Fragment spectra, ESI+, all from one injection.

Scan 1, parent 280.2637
81.0701 = 947 <C6H9+ (loss of C12H25NO)>
83.0857 = 548 <C6H11+ (loss of C12H23NO)>
93.0700 = 235 <C7H9+ (loss of C11H25NO)>
95.0856 = 999 <C7H11+ (loss of C11H23NO)>
97.1013 = 378 <C7H13+ (loss of C11H21NO)>
100.0757 = 184 <C5H10NO+ (loss of C13H24)>
107.0856 = 227 <C8H11+ (loss of C10H23NO)>
109.1012 = 673 <C8H13+ (loss of C10H21NO)>
119.0855 = 240 <C9H11+ (loss of C9H23NO)>
121.1012 = 315 <C9H13+ (loss of C9H21NO)>
123.1169 = 344 <C9H15+ (loss of C9H19NO)>
133.1013 = 360 <C10H13+ (loss of C8H21NO)>
135.1168 = 191 <C10H15+ (loss of C8H19NO)>
147.1169 = 246 <C11H15+ (loss of C7H19NO)>
161.1326 = 236
245.2266 = 662 <C18H29+ (loss of H2O + NH3)>
263.2372 = 631 <C18H31O+ (loss of NH3)>
280.2631 = 684 <C18H34NO+ precursor>
What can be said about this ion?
Ion formula C18H34NO+; adduct and structure open. Class: Fatty Acyls. It comes off at 10.8 min.

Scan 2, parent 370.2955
85.1014 = 182 <C6H13+>
89.0598 = 311
91.0542 = 43 <C7H7+>
93.0700 = 114 <C7H9+>
95.0492 = 50 <C6H7O+>
95.0855 = 48 <C7H11+>
121.0649 = 832 <C8H9O+>
133.0860 = 203
139.0755 = 91 <C8H11O2+>
147.0808 = 44 <C10H11O+>
165.0912 = 578 <C10H13O2+>
209.1170 = 43
227.1280 = 999 <C12H19O4+ (loss of C9H21N)>
297.2249 = 43
What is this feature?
Likely formula C21H36O4 ([M+NH4]+, ion C21H40NO4+). Class: Phenol ethers. It comes off at 10.9 min.
Candidates for C21H36O4 [M+NH4]+, with the chance of each: CCCCCCC(C)(C)c1ccc(OCCOCCOCCO)cc1 0.29; none of these 0.71

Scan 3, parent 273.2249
77.0059 = 81 <C2H5OS+ (loss of C14H28)>
81.0701 = 41 <C6H9+ (loss of C10H24OS)>
83.0857 = 136 <C6H11+ (loss of C10H22OS)>
85.1014 = 33 <C6H13+ (loss of C10H20OS)>
87.0265 = 59 <C4H7S+ (loss of C12H26O)>
91.0213 = 33 <C3H7OS+ (loss of C13H26)>
95.0856 = 47 <C7H11+ (loss of C9H22OS)>
97.1013 = 124 <C7H13+ (loss of C9H20OS)>
101.0420 = 24 <C5H9S+ (loss of C11H24O)>
105.0370 = 19 <C4H9OS+ (loss of C12H24)>
109.1013 = 30 <C8H13+ (loss of C8H20OS)>
111.1169 = 50 <C8H15+ (loss of C8H18OS)>
115.0577 = 23 <C6H11S+ (loss of C10H22O)>
119.0527 = 17 <C5H11OS+ (loss of C11H22)>
133.0683 = 16 <C6H13OS+ (loss of C10H20)>
175.1151 = 20 <C9H19OS+ (loss of C7H14)>
189.1309 = 26 <C10H21OS+ (loss of C6H12)>
273.2247 = 999 <C16H33OS+ precursor>
What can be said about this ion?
Likely formula C16H32OS ([M+H]+, ion C16H33OS+). It comes off at 10.9 min.

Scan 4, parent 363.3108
81.0700 = 101 <C6H9+>
83.0860 = 88 <C6H11+>
85.1014 = 122 <C6H13+>
89.0599 = 999
95.0855 = 82 <C7H11+>
97.1015 = 87 <C7H13+>
107.0705 = 80 <C4H11O3+>
107.0855 = 87 <C8H11+>
109.1015 = 93 <C8H13+>
117.0911 = 489 <C6H13O2+>
133.0861 = 438
133.1011 = 77 <C10H13+>
151.0969 = 91 <C6H15O4+>
171.1745 = 152 <C11H23O+ (loss of C9H20O4)>
177.1123 = 79
195.1230 = 518 <C8H19O5+ (loss of C12H24)>
229.2166 = 298 <C14H29O2+ (loss of C6H14O3)>
322.2288 = 308
Identity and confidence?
Likely formula C20H42O5 ([M+H]+, ion C20H43O5+). Class: Organooxygen compounds. It comes off at 10.9 min.

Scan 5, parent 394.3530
85.1014 = 347 <C6H13+>
89.0598 = 999
107.0704 = 64 <C4H11O3+>
133.0861 = 567
151.0967 = 92 <C6H15O4+>
177.1123 = 133
195.1229 = 925 <C8H19O5+ (loss of C13H29N)>
377.3267 = 599 <C21H45O5+ (loss of NH3)>
394.3505 = 41 <C21H48NO5+ precursor>
What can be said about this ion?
Likely formula C21H44O5 ([M+NH4]+, ion C21H48NO5+). Class: Organooxygen compounds. It comes off at 11.0 min.
Candidates for C21H44O5 [M+NH4]+, with the chance of each: 2-[2-[2-(2-tridecoxyethoxy)ethoxy]ethoxy]ethanol, CCCCCCCCCCCCCOCCOCCOCCOCCO 0.13; 2-[2-[2-(2-tridecan-7-yloxyethoxy)ethoxy]ethoxy]ethanol, CCCCCCC(CCCCCC)OCCOCCOCCOCCO 0.06; CCCCCCCCCCCC(C)OCCOCCOCCOCCO (in silico) 0.04; none of these 0.77

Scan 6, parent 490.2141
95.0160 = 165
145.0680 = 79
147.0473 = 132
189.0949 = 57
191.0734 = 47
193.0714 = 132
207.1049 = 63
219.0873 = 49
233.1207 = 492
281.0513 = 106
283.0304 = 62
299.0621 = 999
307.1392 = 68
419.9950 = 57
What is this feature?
Unassigned. It comes off at 11.0 min.

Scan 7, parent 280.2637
81.0701 = 883 <C6H9+ (loss of C12H25NO)>
83.0857 = 498 <C6H11+ (loss of C12H23NO)>
93.0700 = 217 <C7H9+ (loss of C11H25NO)>
95.0856 = 999 <C7H11+ (loss of C11H23NO)>
97.1013 = 398 <C7H13+ (loss of C11H21NO)>
107.0856 = 217 <C8H11+ (loss of C10H23NO)>
109.1013 = 661 <C8H13+ (loss of C10H21NO)>
119.0856 = 211 <C9H11+ (loss of C9H23NO)>
121.1013 = 289 <C9H13+ (loss of C9H21NO)>
123.1169 = 353 <C9H15+ (loss of C9H19NO)>
133.1013 = 309 <C10H13+ (loss of C8H21NO)>
135.1169 = 234 <C10H15+ (loss of C8H19NO)>
147.1169 = 256 <C11H15+ (loss of C7H19NO)>
149.1326 = 203 <C11H17+ (loss of C7H17NO)>
161.1326 = 237
245.2267 = 703 <C18H29+ (loss of H2O + NH3)>
263.2372 = 838 <C18H31O+ (loss of NH3)>
280.2633 = 794 <C18H34NO+ precursor>
Identity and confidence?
Ion formula C18H34NO+; adduct and structure open. Class: Fatty Acyls. It comes off at 11.0 min.

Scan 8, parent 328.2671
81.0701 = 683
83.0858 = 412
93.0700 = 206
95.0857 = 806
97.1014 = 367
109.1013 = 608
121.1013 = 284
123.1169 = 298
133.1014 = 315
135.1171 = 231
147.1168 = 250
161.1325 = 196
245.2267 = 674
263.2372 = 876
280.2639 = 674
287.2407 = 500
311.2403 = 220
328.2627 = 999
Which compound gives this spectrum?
Not annotated. It comes off at 11.1 min.

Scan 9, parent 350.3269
85.1014 = 270 <C6H13+>
89.0599 = 736
107.0704 = 55 <C4H11O3+>
117.0547 = 245 <C5H9O3+>
133.0861 = 195
151.0967 = 999 <C6H15O4+ (loss of C13H29N)>
171.1167 = 49
179.0918 = 43
309.2253 = 80
333.3001 = 171 <C19H41O4+ (loss of NH3)>
Which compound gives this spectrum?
Likely formula C19H40O4 ([M+NH4]+, ion C19H44NO4+). Class: Organooxygen compounds. It comes off at 11.1 min.
Candidates for C19H40O4 [M+NH4]+, with the chance of each: 2-[2-(2-tridecoxyethoxy)ethoxy]ethanol, CCCCCCCCCCCCCOCCOCCOCCO 0.48; none of these 0.52

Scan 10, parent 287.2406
77.0058 = 71 <C2H5OS+>
81.0701 = 35 <C6H9+>
83.0857 = 114 <C6H11+>
85.1013 = 46 <C6H13+>
87.0264 = 40 <C4H7S+>
91.0213 = 32 <C3H7OS+ (loss of C14H28)>
95.0856 = 36 <C7H11+ (loss of C10H24OS)>
97.1013 = 106 <C7H13+ (loss of C10H22OS)>
105.0369 = 20 <C4H9OS+ (loss of C13H26)>
109.1013 = 23 <C8H13+ (loss of C9H22OS)>
111.1169 = 45 <C8H15+ (loss of C9H20OS)>
119.0525 = 19 <C5H11OS+ (loss of C12H24)>
133.0683 = 22 <C6H13OS+ (loss of C11H22)>
147.0838 = 20 <C7H15OS+ (loss of C10H20)>
161.0993 = 22 <C8H17OS+ (loss of C9H18)>
175.1151 = 19 <C9H19OS+ (loss of C8H16)>
189.1310 = 20 <C10H21OS+ (loss of C7H14)>
287.2400 = 999 <C17H35OS+ precursor>
What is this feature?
Likely formula C17H34OS ([M+H]+, ion C17H35OS+). It comes off at 11.1 min.

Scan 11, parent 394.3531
85.1013 = 233 <C6H13+>
89.0598 = 903
107.0705 = 65 <C4H11O3+>
133.0860 = 528
151.0968 = 91 <C6H15O4+>
177.1124 = 113
195.1229 = 999 <C8H19O5+ (loss of C13H29N)>
377.3268 = 388 <C21H45O5+ (loss of NH3)>
394.3506 = 243 <C21H48NO5+ precursor>
Identity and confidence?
Likely formula C21H44O5 ([M+NH4]+, ion C21H48NO5+). Class: Organooxygen compounds. It comes off at 11.1 min.
Candidates for C21H44O5 [M+NH4]+, with the chance of each: 2-[2-[2-(2-tridecoxyethoxy)ethoxy]ethoxy]ethanol, CCCCCCCCCCCCCOCCOCCOCCOCCO 0.13; 2-[2-[2-(2-tridecan-7-yloxyethoxy)ethoxy]ethoxy]ethanol, CCCCCCC(CCCCCC)OCCOCCOCCOCCO 0.06; CCCCCCCCCCCC(C)OCCOCCOCCOCCO (in silico) 0.04; none of these 0.77

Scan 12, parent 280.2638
81.0701 = 903 <C6H9+ (loss of C12H25NO)>
83.0857 = 510 <C6H11+ (loss of C12H23NO)>
93.0700 = 225 <C7H9+ (loss of C11H25NO)>
95.0856 = 999 <C7H11+ (loss of C11H23NO)>
97.1013 = 382 <C7H13+ (loss of C11H21NO)>
107.0856 = 221 <C8H11+ (loss of C10H23NO)>
109.1013 = 668 <C8H13+ (loss of C10H21NO)>
119.0856 = 226 <C9H11+ (loss of C9H23NO)>
121.1013 = 276 <C9H13+ (loss of C9H21NO)>
123.1169 = 319 <C9H15+ (loss of C9H19NO)>
133.1012 = 334 <C10H13+ (loss of C8H21NO)>
135.1169 = 206 <C10H15+ (loss of C8H19NO)>
147.1169 = 267 <C11H15+ (loss of C7H19NO)>
149.1327 = 192 <C11H17+ (loss of C7H17NO)>
161.1326 = 231
245.2266 = 629 <C18H29+ (loss of H2O + NH3)>
263.2372 = 607 <C18H31O+ (loss of NH3)>
280.2634 = 609 <C18H34NO+ precursor>
Which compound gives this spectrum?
Ion formula C18H34NO+; adduct and structure open. Class: Fatty Acyls. It comes off at 11.1 min.

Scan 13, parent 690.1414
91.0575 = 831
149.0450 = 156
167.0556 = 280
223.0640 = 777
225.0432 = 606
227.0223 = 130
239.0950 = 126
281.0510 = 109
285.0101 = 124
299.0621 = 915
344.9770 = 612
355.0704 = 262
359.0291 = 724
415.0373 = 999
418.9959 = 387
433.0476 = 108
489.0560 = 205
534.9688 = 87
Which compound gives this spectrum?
No annotation. It comes off at 11.2 min.

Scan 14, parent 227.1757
100.1122 = 999 <C6H14N+ (loss of C6H9NO2)>
209.1651 = 317 <C12H21N2O+ (loss of H2O)>
227.1759 = 559 <C12H23N2O2+ precursor>
Which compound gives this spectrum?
Ion formula C12H23N2O2+; adduct and structure open. It comes off at 11.2 min.

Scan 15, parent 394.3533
85.1014 = 147 <C6H13+>
89.0598 = 999
107.0704 = 65 <C4H11O3+>
133.0860 = 434
151.0967 = 80 <C6H15O4+>
177.1123 = 100
195.1229 = 602 <C8H19O5+ (loss of C13H29N)>
377.3267 = 268 <C21H45O5+ (loss of NH3)>
394.3520 = 46 <C21H48NO5+ precursor>
Identity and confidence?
Likely formula C21H44O5 ([M+NH4]+, ion C21H48NO5+). Class: Organooxygen compounds. It comes off at 11.2 min.
Candidates for C21H44O5 [M+NH4]+, with the chance of each: 2-[2-[2-(2-tridecoxyethoxy)ethoxy]ethoxy]ethanol, CCCCCCCCCCCCCOCCOCCOCCOCCO 0.13; 2-[2-[2-(2-tridecan-7-yloxyethoxy)ethoxy]ethoxy]ethanol, CCCCCCC(CCCCCC)OCCOCCOCCOCCO 0.06; CCCCCCCCCCCC(C)OCCOCCOCCOCCO (in silico) 0.04; none of these 0.77

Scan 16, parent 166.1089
124.0871 = 168 <C6H10N3+ (loss of CH2N2)>
125.0823 = 999 <C5H9N4+ (loss of C2H3N)>
149.0821 = 174 <C7H9N4+ (loss of NH3)>
166.1091 = 348 <C7H12N5+ precursor>
What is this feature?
Ion formula C7H12N5+; adduct and structure open. It comes off at 11.2 min.

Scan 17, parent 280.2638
81.0702 = 730 <C6H9+ (loss of C12H25NO)>
83.0857 = 483 <C6H11+ (loss of C12H23NO)>
93.0698 = 204 <C7H9+ (loss of C11H25NO)>
95.0856 = 999 <C7H11+ (loss of C11H23NO)>
97.1014 = 377 <C7H13+ (loss of C11H21NO)>
100.0756 = 191 <C5H10NO+ (loss of C13H24)>
109.1013 = 625 <C8H13+ (loss of C10H21NO)>
119.0856 = 222 <C9H11+ (loss of C9H23NO)>
121.1014 = 232 <C9H13+ (loss of C9H21NO)>
123.1170 = 267 <C9H15+ (loss of C9H19NO)>
133.1011 = 318 <C10H13+ (loss of C8H21NO)>
135.1172 = 225 <C10H15+ (loss of C8H19NO)>
147.1171 = 319 <C11H15+ (loss of C7H19NO)>
149.1328 = 199 <C11H17+ (loss of C7H17NO)>
161.1326 = 203
245.2268 = 701 <C18H29+ (loss of H2O + NH3)>
263.2372 = 685 <C18H31O+ (loss of NH3)>
280.2640 = 671 <C18H34NO+ precursor>
Best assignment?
Ion formula C18H34NO+; adduct and structure open. Class: Fatty Acyls. It comes off at 11.2 min.

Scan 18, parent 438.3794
85.1013 = 76 <C6H13+>
89.0599 = 999
109.1013 = 50 <C8H13+>
133.0861 = 693
151.0968 = 70 <C6H15O4+>
177.1126 = 120
195.1227 = 57 <C8H19O5+>
239.1492 = 647 <C10H23O6+ (loss of C13H29N)>
421.3528 = 86 <C23H49O6+ (loss of NH3)>
What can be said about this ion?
Likely formula C23H48O6 ([M+NH4]+, ion C23H52NO6+). Class: Organooxygen compounds. It comes off at 11.2 min.
Candidates for C23H48O6 [M+NH4]+, with the chance of each: 2-[2-[2-[2-(2-tridecoxyethoxy)ethoxy]ethoxy]ethoxy]ethanol, CCCCCCCCCCCCCOCCOCCOCCOCCOCCO 0.30; none of these 0.70

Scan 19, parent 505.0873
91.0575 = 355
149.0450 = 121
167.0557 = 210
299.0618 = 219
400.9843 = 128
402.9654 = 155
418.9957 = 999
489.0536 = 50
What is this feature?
No confident match or formula. It comes off at 11.2 min.

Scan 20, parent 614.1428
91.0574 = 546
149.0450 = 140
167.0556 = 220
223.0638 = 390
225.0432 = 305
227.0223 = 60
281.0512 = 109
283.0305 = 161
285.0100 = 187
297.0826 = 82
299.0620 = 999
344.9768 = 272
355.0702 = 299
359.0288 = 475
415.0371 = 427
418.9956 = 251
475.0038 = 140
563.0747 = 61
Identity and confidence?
Unassigned. It comes off at 11.3 min.

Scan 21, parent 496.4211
89.0599 = 999
133.0861 = 705
177.1124 = 193
195.1229 = 41 <C8H19O5+>
239.1489 = 48 <C10H23O6+>
283.1754 = 653 <C12H27O7+>
Which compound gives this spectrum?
Likely formula C26H54O7 ([M+NH4]+, ion C26H58NO7+). Class: Organooxygen compounds. It comes off at 11.3 min.
Candidates for C26H54O7 [M+NH4]+, with the chance of each: 3,6,9,12,15,18-Hexaoxadotriacontan-1-ol, CCCCCCCCCCCCCCOCCOCCOCCOCCOCCOCCO 0.30; CCCCCCCCCCCCC(C)OCCOCCOCCOCCOCCOCCO (in silico) 0.07; none of these 0.63

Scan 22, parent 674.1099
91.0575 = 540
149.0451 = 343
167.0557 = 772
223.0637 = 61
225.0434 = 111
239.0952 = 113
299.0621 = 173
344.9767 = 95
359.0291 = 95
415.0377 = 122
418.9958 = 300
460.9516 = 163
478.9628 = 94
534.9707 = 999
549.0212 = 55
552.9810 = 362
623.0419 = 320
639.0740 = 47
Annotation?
Not annotated. It comes off at 11.4 min.

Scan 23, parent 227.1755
83.0857 = 41 <C6H11+ (loss of C6H12N2O2)>
100.1122 = 999 <C6H14N+ (loss of C6H9NO2)>
209.1652 = 309 <C12H21N2O+ (loss of H2O)>
227.1760 = 550 <C12H23N2O2+ precursor>
Which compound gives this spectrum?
Ion formula C12H23N2O2+; adduct and structure open. It comes off at 11.4 min.

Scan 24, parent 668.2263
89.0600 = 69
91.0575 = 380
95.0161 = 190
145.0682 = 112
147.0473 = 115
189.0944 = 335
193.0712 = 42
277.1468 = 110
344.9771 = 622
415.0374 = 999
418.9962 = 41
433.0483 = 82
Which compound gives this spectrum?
No confident match or formula. It comes off at 11.4 min.

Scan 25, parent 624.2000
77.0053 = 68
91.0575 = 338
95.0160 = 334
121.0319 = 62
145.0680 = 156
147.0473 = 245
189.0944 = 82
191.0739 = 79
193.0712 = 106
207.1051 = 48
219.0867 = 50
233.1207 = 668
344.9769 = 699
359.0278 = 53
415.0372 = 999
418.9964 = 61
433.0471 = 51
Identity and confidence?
Unassigned. It comes off at 11.4 min.

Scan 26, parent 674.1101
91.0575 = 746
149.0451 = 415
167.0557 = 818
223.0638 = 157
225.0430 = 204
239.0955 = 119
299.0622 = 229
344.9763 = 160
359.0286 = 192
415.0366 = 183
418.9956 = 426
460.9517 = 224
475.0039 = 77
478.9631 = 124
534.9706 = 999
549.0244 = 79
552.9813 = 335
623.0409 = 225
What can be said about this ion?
No confident match or formula. It comes off at 11.5 min.

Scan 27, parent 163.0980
81.0450 = 397 <C4H5N2+ (loss of C4H6N2)>
82.0528 = 457
95.0605 = 108 <C5H7N2+ (loss of C3H4N2)>
97.0761 = 122 <C5H9N2+ (loss of C3H2N2)>
122.0714 = 999 <C6H8N3+ (loss of C2H3N)>
123.0792 = 448 <C6H9N3+•>
136.0871 = 270 <C7H10N3+ (loss of HCN)>
140.0820 = 262
163.0980 = 946 <C8H11N4+ precursor>
What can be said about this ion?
Ion formula C8H11N4+; adduct and structure open. It comes off at 11.5 min.

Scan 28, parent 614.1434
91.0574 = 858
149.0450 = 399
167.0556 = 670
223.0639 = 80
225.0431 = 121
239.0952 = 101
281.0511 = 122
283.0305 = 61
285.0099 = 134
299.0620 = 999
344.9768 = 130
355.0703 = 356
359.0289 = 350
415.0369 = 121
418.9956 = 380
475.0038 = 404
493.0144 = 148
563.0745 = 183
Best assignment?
No confident match or formula. It comes off at 11.5 min.

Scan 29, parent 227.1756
83.0858 = 42 <C6H11+ (loss of C6H12N2O2)>
100.1122 = 999 <C6H14N+ (loss of C6H9NO2)>
209.1651 = 309 <C12H21N2O+ (loss of H2O)>
227.1758 = 504 <C12H23N2O2+ precursor>
What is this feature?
Ion formula C12H23N2O2+; adduct and structure open. It comes off at 11.5 min.

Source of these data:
Source given for the study: environmental samples
Instrument: Q Exactive
Study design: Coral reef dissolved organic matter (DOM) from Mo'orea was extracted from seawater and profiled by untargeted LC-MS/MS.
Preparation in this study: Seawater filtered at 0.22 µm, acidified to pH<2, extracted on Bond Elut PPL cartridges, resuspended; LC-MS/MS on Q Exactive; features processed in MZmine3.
Method: Q Exactive LC-MS/MS, PPL extract
Setting: coral reef, Mo'orea
Material: seawater DOM (PPL extract)
Study: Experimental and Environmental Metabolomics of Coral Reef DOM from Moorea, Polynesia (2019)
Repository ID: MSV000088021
